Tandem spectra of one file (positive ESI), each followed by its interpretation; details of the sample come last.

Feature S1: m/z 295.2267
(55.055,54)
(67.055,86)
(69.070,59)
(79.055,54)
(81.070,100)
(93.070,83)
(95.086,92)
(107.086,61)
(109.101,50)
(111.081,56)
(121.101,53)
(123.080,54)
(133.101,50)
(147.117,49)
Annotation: C18H30O3, seen as [M+H]+: FA 18:3;O. RT = 3.6 min.
Peak formulas, by exact mass: 55.055 = C4H7+; 67.055 = C5H7+; 69.070 = C5H9+; 79.055 = C6H7+; 81.070 = C6H9+; 93.070 = C7H9+; 95.086 = C7H11+; 107.086 = C8H11+; 109.101 = C8H13+; 123.080 = C8H11O+; 147.117 = C11H15+

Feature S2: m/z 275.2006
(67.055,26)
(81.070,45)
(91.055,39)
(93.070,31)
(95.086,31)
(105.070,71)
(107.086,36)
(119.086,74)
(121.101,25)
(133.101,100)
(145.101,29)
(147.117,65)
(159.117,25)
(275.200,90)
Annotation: Unknown. RT = 3.4 min

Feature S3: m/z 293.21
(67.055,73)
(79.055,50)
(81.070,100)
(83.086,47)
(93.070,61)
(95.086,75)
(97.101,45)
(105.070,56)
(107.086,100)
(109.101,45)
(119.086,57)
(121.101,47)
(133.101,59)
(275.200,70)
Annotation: FA 18:3;O2, C18H30O4, [M+H-H2O]+ (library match). RT = 3.4 min.
Peak formulas, by exact mass: 67.055 = C5H7+; 79.055 = C6H7+; 81.070 = C6H9+; 83.086 = C6H11+; 93.070 = C7H9+; 95.086 = C7H11+; 97.101 = C7H13+; 105.070 = C8H9+; 107.086 = C8H11+; 109.101 = C8H13+; 119.086 = C9H11+; 275.200 = C18H27O2+ loss of H2O

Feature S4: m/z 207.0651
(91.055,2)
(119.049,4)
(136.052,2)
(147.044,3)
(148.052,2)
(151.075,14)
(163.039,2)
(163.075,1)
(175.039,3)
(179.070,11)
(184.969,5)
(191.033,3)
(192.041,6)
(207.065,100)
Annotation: [M+H]+ of C11H10O4. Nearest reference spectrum Scoparone, COc1cc2ccc(=O)oc2cc1OC; the fit is partial, so an isomer is as likely. (Phenylpropanoids and polyketides > Coumarins and derivatives). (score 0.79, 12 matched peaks). RT = 2.5 min.
Peak formulas, by exact mass: 136.052 = C8H8O2+•; 148.052 = C9H8O2+•; 151.075 = C9H11O2+ loss of C2O2; 163.039 = C9H7O3+ loss of C2H4O; 163.075 = C10H11O2+ loss of CO2; 179.070 = C10H11O3+ loss of CO; 191.033 = C10H7O4+ loss of CH4; 192.041 = C10H8O4+•; 207.065 = C11H11O4+ precursor

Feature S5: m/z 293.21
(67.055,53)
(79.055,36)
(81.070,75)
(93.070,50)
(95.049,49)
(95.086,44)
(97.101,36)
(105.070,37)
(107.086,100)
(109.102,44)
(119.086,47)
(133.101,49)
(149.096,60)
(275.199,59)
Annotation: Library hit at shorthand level: FA 18:3;O2 | C18H30O4 | [M+H-H2O]+. (fatty acid). RT = 4.4 min.
Peak formulas, by exact mass: 67.055 = C5H7+; 79.055 = C6H7+; 81.070 = C6H9+; 93.070 = C7H9+; 95.049 = C6H7O+; 95.086 = C7H11+; 97.101 = C7H13+; 105.070 = C8H9+; 107.086 = C8H11+; 109.102 = C8H13+; 119.086 = C9H11+; 149.096 = C10H13O+

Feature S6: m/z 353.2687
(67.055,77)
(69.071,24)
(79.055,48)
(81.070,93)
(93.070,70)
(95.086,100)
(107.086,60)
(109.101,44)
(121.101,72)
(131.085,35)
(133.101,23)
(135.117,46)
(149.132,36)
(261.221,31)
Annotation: [M+H]+ of MG 18:3, C21H36O4; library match, given at the level the spectrum supports. Belongs to monoacylglycerol. RT = 4.6 min.
Peak formulas, by exact mass: 67.055 = C5H7+; 69.071 = C5H9+; 79.055 = C6H7+; 81.070 = C6H9+; 93.070 = C7H9+; 95.086 = C7H11+; 107.086 = C8H11+; 109.101 = C8H13+; 131.085 = C10H11+; 149.132 = C11H17+; 261.221 = C18H29O+ loss of C3H8O3

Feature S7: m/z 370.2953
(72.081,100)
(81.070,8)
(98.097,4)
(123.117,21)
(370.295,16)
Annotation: C21H39NO4, seen as [M+H]+. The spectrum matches Methyl 1,2,2,6,6-pentamethyl-4-piperidinyl sebacate, COC(=O)CCCCCCCCC(=O)OC1CC(C)(C)N(C)C(C)(C)C1 (MSI level 2). RT = 3.6 min.
Peak formulas, by exact mass: 72.081 = C4H10N+; 81.070 = C6H9+; 98.097 = C6H12N+; 123.117 = C9H15+; 370.295 = C21H40NO4+ precursor

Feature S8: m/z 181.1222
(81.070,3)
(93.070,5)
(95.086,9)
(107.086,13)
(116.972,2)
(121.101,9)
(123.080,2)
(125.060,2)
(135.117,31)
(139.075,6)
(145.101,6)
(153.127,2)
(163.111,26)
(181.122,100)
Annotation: Putatively Dihydroactinidiolide (C11H16O2, [M+H]+): CC1(C)CCCC2(C)OC(=O)C=C12. RT = 3.7 min.
Peak formulas, by exact mass: 81.070 = C6H9+; 93.070 = C7H9+ loss of C4H8O2; 95.086 = C7H11+ loss of C4H6O2; 107.086 = C8H11+ loss of C3H6O2; 123.080 = C8H11O+ loss of C3H6O; 125.060 = C7H9O2+ loss of C4H8; 139.075 = C8H11O2+ loss of C3H6; 145.101 = C11H13+ loss of 2 H2O; 153.127 = C10H17O+ loss of CO; 163.111 = C11H15O+ loss of H2O; 181.122 = C11H17O2+ precursor

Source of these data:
Source: Euphorbiaceae
Acquired on: Q-Exactive Plus
Preparation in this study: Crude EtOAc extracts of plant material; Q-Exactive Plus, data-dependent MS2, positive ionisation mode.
Setting: New Caledonia
Material: plant crude extract
Method: Q-Exactive Plus, ddMS2, positive mode
Extract: ethyl acetate
Title: New Caledonian Euphorbiaceae part1
